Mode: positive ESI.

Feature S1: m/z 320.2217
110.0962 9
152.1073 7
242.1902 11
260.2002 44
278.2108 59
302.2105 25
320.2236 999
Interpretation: No confident match or formula. Eluted at 4.0 min.

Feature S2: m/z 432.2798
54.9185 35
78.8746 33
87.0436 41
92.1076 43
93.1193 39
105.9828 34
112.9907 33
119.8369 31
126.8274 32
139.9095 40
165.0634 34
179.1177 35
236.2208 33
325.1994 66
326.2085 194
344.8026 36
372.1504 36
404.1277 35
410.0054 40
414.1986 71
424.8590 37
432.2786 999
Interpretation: No annotation. Eluted at 4.2 min.

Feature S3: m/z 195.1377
81.0695 35 C6H9+
91.0538 50 C7H7+
93.0694 74 C7H9+
95.0487 49 C6H7O+
97.0642 82 C6H9O+ (C6H10O lost)
107.0850 44 C8H11+ (C4H8O2 lost)
111.0799 174 C7H11O+ (C5H8O lost)
117.0694 65 C9H9+ (C3H10O2 lost)
119.0850 700 C9H11+ (C3H8O2 lost)
131.0851 57 C10H11+ (C2H8O2 lost)
133.1007 172 C10H13+ (C2H6O2 lost)
135.0801 47 C9H11O+ (C3H8O lost)
135.1163 366 C10H15+ (C2H4O2 lost)
137.0956 47 C9H13O+ (C3H6O lost)
149.0957 39 C10H13O+ (C2H6O lost)
149.1320 104 C11H17+ (CH2O2 lost)
153.1268 33 C10H17O+ (C2H2O lost)
159.1163 314 C12H15+ (2 H2O lost)
167.0850 38
177.1269 560 C12H17O+ (H2O lost)
180.0926 34
195.1369 999 C12H19O2+ (precursor)
Interpretation: Ion formula C12H19O2+; adduct and structure open. Estimated probability 1.00. Eluted at 6.4 min.

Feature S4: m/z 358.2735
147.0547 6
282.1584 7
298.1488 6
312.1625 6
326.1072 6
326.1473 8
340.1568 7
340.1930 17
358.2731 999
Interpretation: Unassigned. Eluted at 6.7 min.

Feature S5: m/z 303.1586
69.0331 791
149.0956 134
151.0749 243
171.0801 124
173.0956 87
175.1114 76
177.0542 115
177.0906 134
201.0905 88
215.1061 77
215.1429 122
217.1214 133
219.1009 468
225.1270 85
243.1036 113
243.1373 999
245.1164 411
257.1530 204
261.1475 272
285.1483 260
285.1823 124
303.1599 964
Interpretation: Unknown. Eluted at 6.7 min.

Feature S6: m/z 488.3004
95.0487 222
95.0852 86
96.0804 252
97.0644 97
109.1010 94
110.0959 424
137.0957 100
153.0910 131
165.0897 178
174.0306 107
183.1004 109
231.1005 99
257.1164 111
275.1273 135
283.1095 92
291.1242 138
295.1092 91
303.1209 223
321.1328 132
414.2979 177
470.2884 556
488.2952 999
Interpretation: No annotation. Eluted at 7.0 min.

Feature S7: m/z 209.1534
81.0695 57 C6H9+
91.0538 35 C7H7+
93.0695 47 C7H9+
95.0850 43 C7H11+
97.0643 92 C6H9O+
105.0695 28 C8H9+
107.0851 86 C8H11+
109.0644 44 C7H9O+
111.0800 42 C7H11O+ (C6H10O lost)
121.1008 44 C9H13+ (C4H8O2 lost)
123.0800 27 C8H11O+ (C5H10O lost)
125.0957 163 C8H13O+ (C5H8O lost)
131.0851 74 C10H11+ (C3H10O2 lost)
133.1008 329 C10H13+ (C3H8O2 lost)
145.1007 41 C11H13+ (C2H8O2 lost)
147.1163 39 C11H15+ (C2H6O2 lost)
149.0959 42 C10H13O+ (C3H8O lost)
149.1321 103 C11H17+ (C2H4O2 lost)
163.1477 66 C12H19+ (CH2O2 lost)
173.1321 371 C13H17+ (2 H2O lost)
191.1427 183 C13H19O+ (H2O lost)
209.1532 999 C13H21O2+ (precursor)
Interpretation: Ion formula C13H21O2+; adduct and structure open. Estimated probability 1.00. Eluted at 7.3 min.

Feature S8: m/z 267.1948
81.0693 35 C6H9+
93.0693 39 C7H9+
95.0486 49 C6H7O+
95.0850 58 C7H11+
107.0849 47 C8H11+
109.1005 40 C8H13+
119.0849 28 C9H11+
121.1007 43 C9H13+
133.1006 45 C10H13+
135.1162 42 C10H15+
147.1164 35 C11H15+
149.1320 65 C11H17+
173.1321 29 C13H17+ (C3H10O3 lost)
203.1788 83 C15H23+ (CH2O2 + H2O lost)
207.1736 65 C14H23O+ (C2H4O2 lost)
221.1894 31 C15H25O+ (CH2O2 lost)
225.1276 28
235.1681 42 C15H23O2+ (CH4O lost)
239.1424 28
239.1996 287 C15H27O2+ (CO lost)
249.1841 375 C16H25O2+ (H2O lost)
267.1945 999 C16H27O3+ (precursor)
Interpretation: Ion formula C16H27O3+; adduct and structure open. Estimated probability 1.00. Eluted at 9.3 min.

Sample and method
Source given for the study: environmental samples
Instrument: LTQ Orbitrap Elite
Preparation in this study: Seawater dissolved organic matter extracted by PPL solid-phase extraction; DDA LC-MS/MS in positive mode on an LTQ Orbitrap Elite.
Extract: PPL solid-phase extraction
Material: seawater dissolved organic matter
Method: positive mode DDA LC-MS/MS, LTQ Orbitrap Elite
Setting: coastal pier, diel sampling
Project: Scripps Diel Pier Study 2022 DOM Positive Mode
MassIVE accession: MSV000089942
